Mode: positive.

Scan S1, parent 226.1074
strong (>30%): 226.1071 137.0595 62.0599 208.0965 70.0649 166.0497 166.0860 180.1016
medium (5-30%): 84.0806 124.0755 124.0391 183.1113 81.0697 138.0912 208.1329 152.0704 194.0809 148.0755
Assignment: C11H16NO4+; most likely C11H15NO4 as [M+H]+. No structure assigned. Eluted at 3.1 min.
Peak assignments: 226.1071 = precursor; 208.0965 = C11H14NO3+ (loss of H2O); 194.0809 = C10H12NO3+ (loss of CH4O); 180.1016 = C10H14NO2+ (loss of CH2O2); 166.0860 = C9H12NO2+ (loss of C2H4O2); 166.0497 = C8H8NO3+ (loss of C3H8O); 152.0704 = C8H10NO2+ (loss of C3H6O2); 148.0755 = C9H10NO+ (loss of C2H6O3); 138.0912 = C8H12NO+ (loss of C3H4O3); 137.0595 = C8H9O2+ (loss of C3H7NO2); 124.0755 = C7H10NO+; 124.0391 = C6H6NO2+; 84.0806 = C5H10N+; 81.0697 = C6H9+; 70.0649 = C4H8N+; 62.0599 = C2H8NO+

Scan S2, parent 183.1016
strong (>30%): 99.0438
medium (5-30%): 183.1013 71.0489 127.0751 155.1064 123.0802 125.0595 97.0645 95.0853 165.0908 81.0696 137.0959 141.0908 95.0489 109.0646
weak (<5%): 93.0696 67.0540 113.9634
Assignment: Ion formula C10H15O3+; adduct and structure open. Eluted at 3.0 min.
Peak assignments: 183.1013 = precursor; 165.0908 = C10H13O2+ (loss of H2O); 155.1064 = C9H15O2+ (loss of CO); 141.0908 = C8H13O2+ (loss of C2H2O); 137.0959 = C9H13O+ (loss of CH2O2); 127.0751 = C7H11O2+ (loss of C3H4O); 125.0595 = C7H9O2+ (loss of C3H6O); 123.0802 = C8H11O+ (loss of C2H4O2); 109.0646 = C7H9O+ (loss of C3H6O2); 99.0438 = C5H7O2+ (loss of C5H8O); 97.0645 = C6H9O+ (loss of C4H6O2); 95.0853 = C7H11+ (loss of C3H4O3); 95.0489 = C6H7O+ (loss of C4H8O2); 93.0696 = C7H9+ (loss of C3H6O3); 81.0696 = C6H9+; 71.0489 = C4H7O+; 67.0540 = C5H7+

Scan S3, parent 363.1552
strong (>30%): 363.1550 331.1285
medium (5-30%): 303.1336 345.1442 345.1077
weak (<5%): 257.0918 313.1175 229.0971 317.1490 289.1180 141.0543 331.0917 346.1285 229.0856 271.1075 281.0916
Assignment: C18H23N2O6+; most likely C18H22N2O6 as [M+H]+. No structure assigned. Eluted at 2.9 min.
Peak assignments: 363.1550 = precursor; 345.1442 = C18H21N2O5+ (loss of H2O); 331.1285 = C17H19N2O5+ (loss of CH4O); 313.1175 = C17H17N2O4+ (loss of CH6O2); 303.1336 = C16H19N2O4+ (loss of C2H4O2); 257.0918 = C14H13N2O3+; 229.0971 = C13H13N2O2+

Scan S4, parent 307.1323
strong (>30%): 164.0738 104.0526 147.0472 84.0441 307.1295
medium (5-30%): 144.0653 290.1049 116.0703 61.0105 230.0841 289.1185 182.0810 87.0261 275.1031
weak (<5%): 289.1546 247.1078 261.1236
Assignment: Ion formula C12H23N2O5S+; adduct and structure open. Eluted at 2.9 min.
Peak assignments: 307.1295 = precursor; 290.1049 = C12H20NO5S+ (loss of NH3); 230.0841 = C10H16NO3S+ (loss of C2H7NO2); 182.0810 = C9H12NO3+; 164.0738 = C6H14NO2S+; 147.0472 = C6H11O2S+; 144.0653 = C6H10NO3+; 116.0703 = C5H10NO2+; 104.0526 = C4H10NS+; 87.0261 = C4H7S+; 84.0441 = C4H6NO+; 61.0105 = C2H5S+

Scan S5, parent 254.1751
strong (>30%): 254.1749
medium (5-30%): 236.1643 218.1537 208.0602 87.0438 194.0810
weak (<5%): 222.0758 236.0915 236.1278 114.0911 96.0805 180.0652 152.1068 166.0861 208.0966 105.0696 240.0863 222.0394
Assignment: Ion formula C14H24NO3+; adduct and structure open. Eluted at 3.1 min.
Peak assignments: 254.1749 = precursor; 236.1643 = C14H22NO2+ (loss of H2O); 218.1537 = C14H20NO+ (loss of 2 H2O); 166.0861 = C9H12NO2+ (loss of C5H12O); 152.1068 = C9H14NO+; 114.0911 = C6H12NO+; 105.0696 = C8H9+; 96.0805 = C6H10N+; 87.0438 = C4H7O2+

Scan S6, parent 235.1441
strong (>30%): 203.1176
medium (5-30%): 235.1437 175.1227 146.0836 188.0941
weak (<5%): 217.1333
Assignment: Ion formula C13H19N2O2+; adduct and structure open. Eluted at 3.1 min.
Peak assignments: 235.1437 = precursor; 203.1176 = C12H15N2O+ (loss of CH4O); 175.1227 = C11H15N2+ (loss of C2H4O2)

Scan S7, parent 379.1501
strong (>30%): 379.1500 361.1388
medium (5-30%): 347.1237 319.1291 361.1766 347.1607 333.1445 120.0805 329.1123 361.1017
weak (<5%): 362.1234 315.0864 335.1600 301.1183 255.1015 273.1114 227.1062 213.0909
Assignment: Ion formula C18H23N2O7+; adduct and structure open. Eluted at 3.1 min.
Peak assignments: 379.1500 = precursor; 362.1234 = C18H20NO7+ (loss of NH3); 361.1388 = C18H21N2O6+ (loss of H2O); 347.1237 = C17H19N2O6+ (loss of CH4O); 335.1600 = C17H23N2O5+ (loss of CO2); 333.1445 = C17H21N2O5+ (loss of CH2O2); 329.1123 = C17H17N2O5+ (loss of CH6O2); 319.1291 = C16H19N2O5+ (loss of C2H4O2); 315.0864 = C17H15O6+ (loss of CH8N2O); 301.1183 = C16H17N2O4+ (loss of C2H6O3); 273.1114 = C16H17O4+; 255.1015 = C16H15O3+; 227.1062 = C15H15O2+; 213.0909 = C14H13O2+; 120.0805 = C8H10N+

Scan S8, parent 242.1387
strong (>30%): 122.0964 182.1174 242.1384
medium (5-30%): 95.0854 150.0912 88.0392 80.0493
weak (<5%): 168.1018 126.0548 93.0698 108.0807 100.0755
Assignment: Ion formula C12H20NO4+; adduct and structure open. Eluted at 3.1 min.
Peak assignments: 242.1384 = precursor; 182.1174 = C10H16NO2+ (loss of C2H4O2); 168.1018 = C9H14NO2+ (loss of C3H6O2); 150.0912 = C9H12NO+ (loss of C3H8O3); 126.0548 = C6H8NO2+; 122.0964 = C8H12N+; 95.0854 = C7H11+; 88.0392 = C3H6NO2+; 80.0493 = C5H6N+

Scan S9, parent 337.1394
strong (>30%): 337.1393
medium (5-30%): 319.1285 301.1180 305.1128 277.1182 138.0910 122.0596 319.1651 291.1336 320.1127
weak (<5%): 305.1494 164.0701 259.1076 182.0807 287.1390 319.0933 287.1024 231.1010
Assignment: Tentative composition C16H21N2O6+. Eluted at 2.9 min.
Peak assignments: 337.1393 = precursor; 320.1127 = C16H18NO6+ (loss of NH3); 319.1285 = C16H19N2O5+ (loss of H2O); 305.1128 = C15H17N2O5+ (loss of CH4O); 301.1180 = C16H17N2O4+ (loss of 2 H2O); 291.1336 = C15H19N2O4+ (loss of CH2O2); 287.1024 = C15H15N2O4+ (loss of CH6O2); 277.1182 = C14H17N2O4+ (loss of C2H4O2); 259.1076 = C14H15N2O3+ (loss of C2H6O3); 231.1010 = C14H15O3+; 182.0807 = C9H12NO3+; 164.0701 = C9H10NO2+; 138.0910 = C8H12NO+; 122.0596 = C7H8NO+

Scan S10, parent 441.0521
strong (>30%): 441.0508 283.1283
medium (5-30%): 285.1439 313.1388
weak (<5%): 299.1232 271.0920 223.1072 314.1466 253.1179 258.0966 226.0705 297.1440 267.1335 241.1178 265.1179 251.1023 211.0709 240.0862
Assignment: Not annotated. Eluted at 2.9 min.

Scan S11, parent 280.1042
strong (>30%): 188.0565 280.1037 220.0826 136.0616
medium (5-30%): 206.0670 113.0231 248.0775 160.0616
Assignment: C11H14N5O4+; most likely C11H13N5O4 as [M+H]+. No structure assigned. Eluted at 3.0 min.
Possible structures for C11H13N5O4 [M+H]+ (probability): COC(=O)CC(Nc1ncnc2nc[nH]c12)C(=O)OC (in silico): 17%; not listed: 83%
Peak assignments: 280.1037 = precursor; 248.0775 = C10H10N5O3+ (loss of CH4O); 220.0826 = C9H10N5O2+ (loss of C2H4O2); 206.0670 = C8H8N5O2+ (loss of C3H6O2); 188.0565 = C8H6N5O+ (loss of C3H8O3); 160.0616 = C7H6N5+; 136.0616 = C5H6N5+; 113.0231 = C5H5O3+

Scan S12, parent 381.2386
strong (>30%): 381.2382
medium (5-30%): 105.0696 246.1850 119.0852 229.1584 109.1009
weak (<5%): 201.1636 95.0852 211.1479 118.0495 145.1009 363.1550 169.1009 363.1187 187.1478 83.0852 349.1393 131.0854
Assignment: Tentative composition C20H33N2O5+. This ion alone may not settle the call. Eluted at 3.2 min.
Peak assignments: 381.2382 = precursor; 246.1850 = C16H24NO+; 229.1584 = C16H21O+; 201.1636 = C15H21+; 187.1478 = C14H19+; 169.1009 = C13H13+; 145.1009 = C11H13+; 131.0854 = C10H11+; 119.0852 = C9H11+; 118.0495 = C4H8NO3+; 109.1009 = C8H13+; 105.0696 = C8H9+; 95.0852 = C7H11+; 83.0852 = C6H11+

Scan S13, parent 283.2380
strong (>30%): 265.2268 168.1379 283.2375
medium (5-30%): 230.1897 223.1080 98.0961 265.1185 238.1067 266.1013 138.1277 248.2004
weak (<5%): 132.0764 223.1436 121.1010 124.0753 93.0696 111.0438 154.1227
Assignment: Ion formula C16H31N2O2+; adduct and structure open. Eluted at 2.9 min.
Peak assignments: 283.2375 = precursor; 265.2268 = C16H29N2O+ (loss of H2O); 248.2004 = C16H26NO+ (loss of H2O + NH3); 230.1897 = C16H24N+ (loss of 2 H2O + NH3); 168.1379 = C10H18NO+; 154.1227 = C9H16NO+; 138.1277 = C9H16N+; 124.0753 = C7H10NO+; 121.1010 = C9H13+; 111.0438 = C6H7O2+; 98.0961 = C6H12N+; 93.0696 = C7H9+

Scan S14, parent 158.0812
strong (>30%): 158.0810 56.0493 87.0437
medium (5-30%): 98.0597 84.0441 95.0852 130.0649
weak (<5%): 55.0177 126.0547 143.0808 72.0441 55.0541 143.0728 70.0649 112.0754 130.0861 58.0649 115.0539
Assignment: Ion formula C7H12NO3+; adduct and structure open. Possibly formed in the source. Eluted at 3.1 min.
Peak assignments: 158.0810 = precursor; 130.0861 = C6H12NO2+ (loss of CO); 126.0547 = C6H8NO2+ (loss of CH4O); 112.0754 = C6H10NO+ (loss of CH2O2); 98.0597 = C5H8NO+ (loss of C2H4O2); 87.0437 = C4H7O2+ (loss of C3H5NO); 84.0441 = C4H6NO+ (loss of C3H6O2); 72.0441 = C3H6NO+ (loss of C4H6O2); 70.0649 = C4H8N+ (loss of C3H4O3); 58.0649 = C3H8N+; 56.0493 = C3H6N+; 55.0541 = C4H7+; 55.0177 = C3H3O+

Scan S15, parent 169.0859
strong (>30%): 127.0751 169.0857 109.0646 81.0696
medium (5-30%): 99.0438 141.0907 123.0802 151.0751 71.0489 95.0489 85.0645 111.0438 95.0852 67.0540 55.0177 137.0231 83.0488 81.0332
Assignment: C9H13O3+; most likely C9H12O3 as [M+H]+. No structure assigned. Eluted at 3.1 min.
Possible structures for C9H12O3 [M+H]+ (probability): 3-methyl-4,7-dioxooct-2-enal, CC(=O)CCC(=O)C(C)=CC=O: 6%; 3-acetyl-4-methylhex-3-ene-2,5-dione, CC(=O)C(C)=C(C(C)=O)C(C)=O: 5%; 4-acetylhept-3-ene-2,6-dione, CC(=O)C=C(CC(C)=O)C(C)=O: 4%; CC(=O)C1=C(C)OC2OCCC12: 4%; not listed: 81%
Peak assignments: 169.0857 = precursor; 151.0751 = C9H11O2+ (loss of H2O); 141.0907 = C8H13O2+ (loss of CO); 127.0751 = C7H11O2+ (loss of C2H2O); 123.0802 = C8H11O+ (loss of CH2O2); 111.0438 = C6H7O2+ (loss of C3H6O); 109.0646 = C7H9O+ (loss of C2H4O2); 99.0438 = C5H7O2+ (loss of C4H6O); 95.0852 = C7H11+ (loss of C2H2O3); 95.0489 = C6H7O+ (loss of C3H6O2); 85.0645 = C5H9O+ (loss of C4H4O2); 83.0488 = C5H7O+ (loss of C4H6O2); 81.0696 = C6H9+ (loss of C3H4O3); 81.0332 = C5H5O+ (loss of C4H8O2); 71.0489 = C4H7O+ (loss of C5H6O2); 67.0540 = C5H7+; 55.0177 = C3H3O+

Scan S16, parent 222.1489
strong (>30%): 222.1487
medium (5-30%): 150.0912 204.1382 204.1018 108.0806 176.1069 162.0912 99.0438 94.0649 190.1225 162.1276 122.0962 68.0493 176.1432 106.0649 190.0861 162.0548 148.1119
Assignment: Ion formula C13H20NO2+; adduct and structure open. Eluted at 3.2 min.
Peak assignments: 222.1487 = precursor; 204.1382 = C13H18NO+ (loss of H2O); 190.1225 = C12H16NO+ (loss of CH4O); 176.1432 = C12H18N+ (loss of CH2O2); 176.1069 = C11H14NO+ (loss of C2H6O); 162.1276 = C11H16N+ (loss of C2H4O2); 162.0912 = C10H12NO+ (loss of C3H8O); 150.0912 = C9H12NO+ (loss of C4H8O); 148.1119 = C10H14N+ (loss of C3H6O2); 122.0962 = C8H12N+; 108.0806 = C7H10N+; 106.0649 = C7H8N+; 99.0438 = C5H7O2+; 94.0649 = C6H8N+; 68.0493 = C4H6N+

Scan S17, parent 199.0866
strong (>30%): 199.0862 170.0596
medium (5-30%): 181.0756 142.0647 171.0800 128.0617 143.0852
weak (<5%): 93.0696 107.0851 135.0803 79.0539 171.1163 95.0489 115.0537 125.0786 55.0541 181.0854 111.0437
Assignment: C12H11N2O+; most likely C12H10N2O as [M+H]+. No structure assigned. Eluted at 2.9 min.
Peak assignments: 199.0862 = precursor; 181.0756 = C12H9N2+ (loss of H2O); 170.0596 = C11H8NO+ (loss of CH3N); 143.0852 = C11H11+ (loss of CN2O); 142.0647 = C10H8N+ (loss of C2H3NO); 128.0617 = C10H8+•; 115.0537 = C9H7+ (loss of C3H4N2O); 95.0489 = C6H7O+; 79.0539 = C6H7+; 55.0541 = C4H7+

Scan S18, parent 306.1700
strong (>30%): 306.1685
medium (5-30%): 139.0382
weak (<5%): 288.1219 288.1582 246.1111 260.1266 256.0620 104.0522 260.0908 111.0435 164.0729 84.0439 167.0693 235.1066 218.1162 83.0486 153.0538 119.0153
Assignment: Ion formula C17H24NO4+; adduct and structure open. Eluted at 2.9 min.
Peak assignments: 306.1685 = precursor; 288.1582 = C17H22NO3+ (loss of H2O); 260.1266 = C15H18NO3+ (loss of C2H6O); 246.1111 = C14H16NO3+ (loss of C3H8O); 218.1162 = C13H16NO2+ (loss of C4H8O2); 167.0693 = C9H11O3+; 153.0538 = C8H9O3+; 139.0382 = C7H7O3+; 111.0435 = C6H7O2+; 84.0439 = C4H6NO+; 83.0486 = C5H7O+

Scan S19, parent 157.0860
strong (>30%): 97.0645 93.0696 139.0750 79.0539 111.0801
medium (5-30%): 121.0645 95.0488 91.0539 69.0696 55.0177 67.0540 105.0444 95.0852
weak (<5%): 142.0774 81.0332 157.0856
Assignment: Ion formula C8H13O3+; adduct and structure open. Eluted at 2.9 min.
Peak assignments: 157.0856 = precursor; 139.0750 = C8H11O2+ (loss of H2O); 121.0645 = C8H9O+ (loss of 2 H2O); 111.0801 = C7H11O+ (loss of CH2O2); 97.0645 = C6H9O+ (loss of C2H4O2); 95.0852 = C7H11+ (loss of CH2O3); 95.0488 = C6H7O+ (loss of C2H6O2); 93.0696 = C7H9+ (loss of CH2O2 + H2O); 91.0539 = C7H7+ (loss of CH6O3); 81.0332 = C5H5O+ (loss of C3H8O2); 79.0539 = C6H7+ (loss of C2H6O3); 69.0696 = C5H9+ (loss of C3H4O3); 67.0540 = C5H7+ (loss of C3H6O3); 55.0177 = C3H3O+

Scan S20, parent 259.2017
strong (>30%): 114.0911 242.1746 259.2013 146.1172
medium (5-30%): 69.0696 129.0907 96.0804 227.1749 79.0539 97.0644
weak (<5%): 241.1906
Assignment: C13H27N2O3+; most likely C13H26N2O3 as [M+H]+. No structure assigned. Class: Fatty Acyls. Eluted at 3.0 min.
Possible structures for C13H26N2O3 [M+H]+ (probability): methyl 6-(6-aminohexanoylamino)hexanoate, COC(=O)CCCCCNC(=O)CCCCCN (in silico): 14%; not listed: 86%
Peak assignments: 259.2013 = precursor; 242.1746 = C13H24NO3+ (loss of NH3); 227.1749 = C12H23N2O2+ (loss of CH4O); 146.1172 = C7H16NO2+; 129.0907 = C7H13O2+; 114.0911 = C6H12NO+; 97.0644 = C6H9O+; 96.0804 = C6H10N+; 79.0539 = C6H7+; 69.0696 = C5H9+

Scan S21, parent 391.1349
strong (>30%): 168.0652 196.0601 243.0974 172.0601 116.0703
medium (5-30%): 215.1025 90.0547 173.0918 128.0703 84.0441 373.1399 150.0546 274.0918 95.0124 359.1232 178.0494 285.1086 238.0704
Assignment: Tentative composition C15H23N2O10+. Eluted at 2.9 min.
Peak assignments: 274.0918 = C11H16NO7+; 243.0974 = C10H15N2O5+; 238.0704 = C11H12NO5+; 215.1025 = C9H15N2O4+; 196.0601 = C9H10NO4+; 178.0494 = C9H8NO3+; 173.0918 = C7H13N2O3+; 172.0601 = C7H10NO4+; 168.0652 = C8H10NO3+; 150.0546 = C8H8NO2+; 128.0703 = C6H10NO2+; 116.0703 = C5H10NO2+; 95.0124 = C5H3O2+; 90.0547 = C3H8NO2+; 84.0441 = C4H6NO+

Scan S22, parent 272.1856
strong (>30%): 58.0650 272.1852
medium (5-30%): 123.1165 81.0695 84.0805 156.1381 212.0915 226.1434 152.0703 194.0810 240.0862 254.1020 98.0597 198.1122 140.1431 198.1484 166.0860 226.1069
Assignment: C14H26NO4+; most likely C14H25NO4 as [M+H]+. No structure assigned. Eluted at 3.1 min.
Possible structures for C14H25NO4 [M+H]+ (probability): CC1(C)CC(OC(=O)CCCC(=O)O)CC(C)(C)N1: 19%; COC(=O)CCC(=O)OC1CC(C)(C)NC(C)(C)C1: 7%; not listed: 74%
Peak assignments: 272.1852 = precursor; 226.1434 = C12H20NO3+ (loss of C2H6O); 198.1484 = C11H20NO2+ (loss of C3H6O2); 198.1122 = C10H16NO3+ (loss of C4H10O); 156.1381 = C9H18NO+; 140.1431 = C9H18N+; 123.1165 = C9H15+; 98.0597 = C5H8NO+; 84.0805 = C5H10N+; 81.0695 = C6H9+; 58.0650 = C3H8N+

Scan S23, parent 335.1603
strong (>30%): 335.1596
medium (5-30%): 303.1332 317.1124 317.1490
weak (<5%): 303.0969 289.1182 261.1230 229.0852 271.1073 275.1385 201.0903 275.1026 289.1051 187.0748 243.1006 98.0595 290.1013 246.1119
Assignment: Ion formula C17H23N2O5+; adduct and structure open. Eluted at 3.1 min.
Peak assignments: 335.1596 = precursor; 317.1490 = C17H21N2O4+ (loss of H2O); 303.1332 = C16H19N2O4+ (loss of CH4O); 290.1013 = C15H16NO5+ (loss of C2H7N); 289.1182 = C15H17N2O4+ (loss of C2H6O); 275.1385 = C15H19N2O3+ (loss of C2H4O2); 275.1026 = C14H15N2O4+ (loss of C3H8O); 271.1073 = C15H15N2O3+ (loss of C2H8O2); 261.1230 = C14H17N2O3+ (loss of C3H6O2); 246.1119 = C14H16NO3+ (loss of C3H7NO2); 243.1006 = C15H15O3+ (loss of C2H8N2O2); 229.0852 = C14H13O3+; 201.0903 = C13H13O2+; 187.0748 = C12H11O2+; 98.0595 = C5H8NO+

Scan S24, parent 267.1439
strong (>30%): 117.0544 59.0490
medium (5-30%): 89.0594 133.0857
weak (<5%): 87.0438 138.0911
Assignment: C11H23O7+; most likely C11H22O7 as [M+H]+. No structure assigned. Eluted at 3.2 min.
Possible structures for C11H22O7 [M+H]+ (probability): COC(=O)COCCOCCOCCOCCO: 22%; not listed: 78%
Peak assignments: 133.0857 = C6H13O3+; 117.0544 = C5H9O3+; 89.0594 = C4H9O2+; 87.0438 = C4H7O2+; 59.0490 = C3H7O+

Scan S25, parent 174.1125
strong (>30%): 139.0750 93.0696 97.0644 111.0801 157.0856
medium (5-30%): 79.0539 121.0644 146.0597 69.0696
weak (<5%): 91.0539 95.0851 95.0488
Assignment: C8H16NO3+; most likely C8H12O3 as [M+NH4]+. No structure assigned. Eluted at 2.9 min.
Peak assignments: 157.0856 = C8H13O3+ (loss of NH3); 139.0750 = C8H11O2+ (loss of H2O + NH3); 121.0644 = C8H9O+ (loss of 2 H2O + NH3); 111.0801 = C7H11O+ (loss of CH5NO2); 97.0644 = C6H9O+ (loss of C2H7NO2); 93.0696 = C7H9+ (loss of CH7NO3); 79.0539 = C6H7+ (loss of C2H9NO3); 69.0696 = C5H9+

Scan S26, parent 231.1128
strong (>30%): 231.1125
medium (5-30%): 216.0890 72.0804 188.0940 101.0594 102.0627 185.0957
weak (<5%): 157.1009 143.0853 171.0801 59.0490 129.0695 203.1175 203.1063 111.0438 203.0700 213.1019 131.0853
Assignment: Ion formula C13H15N2O2+; adduct and structure open. Eluted at 3.0 min.
Peak assignments: 231.1125 = precursor; 216.0890 = C12H12N2O2+•; 213.1019 = C13H13N2O+ (loss of H2O); 203.1175 = C12H15N2O+ (loss of CO); 188.0940 = C11H12N2O+•; 171.0801 = C12H11O+ (loss of CH4N2O); 157.1009 = C12H13+ (loss of CH2N2O2); 143.0853 = C11H11+ (loss of C2H4N2O2); 131.0853 = C10H11+; 129.0695 = C10H9+; 111.0438 = C6H7O2+; 101.0594 = C5H9O2+; 72.0804 = C4H10N+; 59.0490 = C3H7O+

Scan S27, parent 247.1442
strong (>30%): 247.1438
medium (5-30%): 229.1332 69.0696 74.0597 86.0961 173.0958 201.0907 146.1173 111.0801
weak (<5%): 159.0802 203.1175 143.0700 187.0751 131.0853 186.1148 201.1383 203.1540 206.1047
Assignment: Tentative composition C14H19N2O2+. Eluted at 3.1 min.
Peak assignments: 247.1438 = precursor; 229.1332 = C14H17N2O+ (loss of H2O); 206.1047 = C11H14N2O2+•; 203.1540 = C13H19N2+ (loss of CO2); 203.1175 = C12H15N2O+ (loss of C2H4O); 201.1383 = C13H17N2+ (loss of CH2O2); 201.0907 = C13H13O2+ (loss of CH6N2); 187.0751 = C12H11O2+ (loss of C2H8N2); 186.1148 = C12H14N2+•; 173.0958 = C12H13O+ (loss of C2H6N2O); 159.0802 = C11H11O+ (loss of C3H8N2O); 131.0853 = C10H11+; 111.0801 = C7H11O+; 86.0961 = C5H12N+; 74.0597 = C3H8NO+; 69.0696 = C5H9+

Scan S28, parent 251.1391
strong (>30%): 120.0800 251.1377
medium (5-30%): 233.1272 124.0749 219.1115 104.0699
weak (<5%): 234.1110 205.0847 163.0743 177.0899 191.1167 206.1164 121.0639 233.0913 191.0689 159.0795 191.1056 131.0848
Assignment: C13H19N2O3+; most likely C13H18N2O3 as [M+H]+. No structure assigned. Eluted at 3.1 min.
Possible structures for C13H18N2O3 [M+H]+ (probability): COC(=O)C(C)NC(=O)C(N)Cc1ccccc1: 13%; not listed: 87%
Peak assignments: 251.1377 = precursor; 234.1110 = C13H16NO3+ (loss of NH3); 233.1272 = C13H17N2O2+ (loss of H2O); 219.1115 = C12H15N2O2+ (loss of CH4O); 206.1164 = C12H16NO2+ (loss of CH3NO); 205.0847 = C12H13O3+ (loss of CH6N2); 191.1167 = C11H15N2O+ (loss of C2H4O2); 177.0899 = C11H13O2+ (loss of C2H6N2O); 163.0743 = C10H11O2+ (loss of C3H8N2O); 124.0749 = C7H10NO+; 120.0800 = C8H10N+; 104.0699 = C4H10NO2+

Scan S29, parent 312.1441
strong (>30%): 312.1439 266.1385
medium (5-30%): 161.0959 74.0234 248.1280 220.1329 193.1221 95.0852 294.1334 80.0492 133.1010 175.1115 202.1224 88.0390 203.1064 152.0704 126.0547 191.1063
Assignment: [M+H]+, C15H21NO6, CC(=CC=CC(C)C(=O)O)C1CNC(C(=O)O)C1CC(=O)O, 3-Pyrrolidineacetic acid, 2-carboxy-4-[(1Z,3E,5R)-5-carboxy-1-methyl-1,3-hexadien-1-yl]-, (2S,3S,4S)- [level 2]. Eluted at 3.1 min.
Peak assignments: 312.1439 = precursor; 294.1334 = C15H20NO5+ (loss of H2O); 266.1385 = C14H20NO4+ (loss of CH2O2); 248.1280 = C14H18NO3+ (loss of CH2O2 + H2O); 220.1329 = C13H18NO2+ (loss of C2H4O4); 203.1064 = C13H15O2+; 202.1224 = C13H16NO+; 193.1221 = C12H17O2+; 191.1063 = C12H15O2+; 175.1115 = C12H15O+; 161.0959 = C11H13O+; 152.0704 = C8H10NO2+; 133.1010 = C10H13+; 126.0547 = C6H8NO2+; 95.0852 = C7H11+; 88.0390 = C3H6NO2+; 80.0492 = C5H6N+; 74.0234 = C2H4NO2+

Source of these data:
Mass spectrometer: Orbitrap Fusion Lumos
Method: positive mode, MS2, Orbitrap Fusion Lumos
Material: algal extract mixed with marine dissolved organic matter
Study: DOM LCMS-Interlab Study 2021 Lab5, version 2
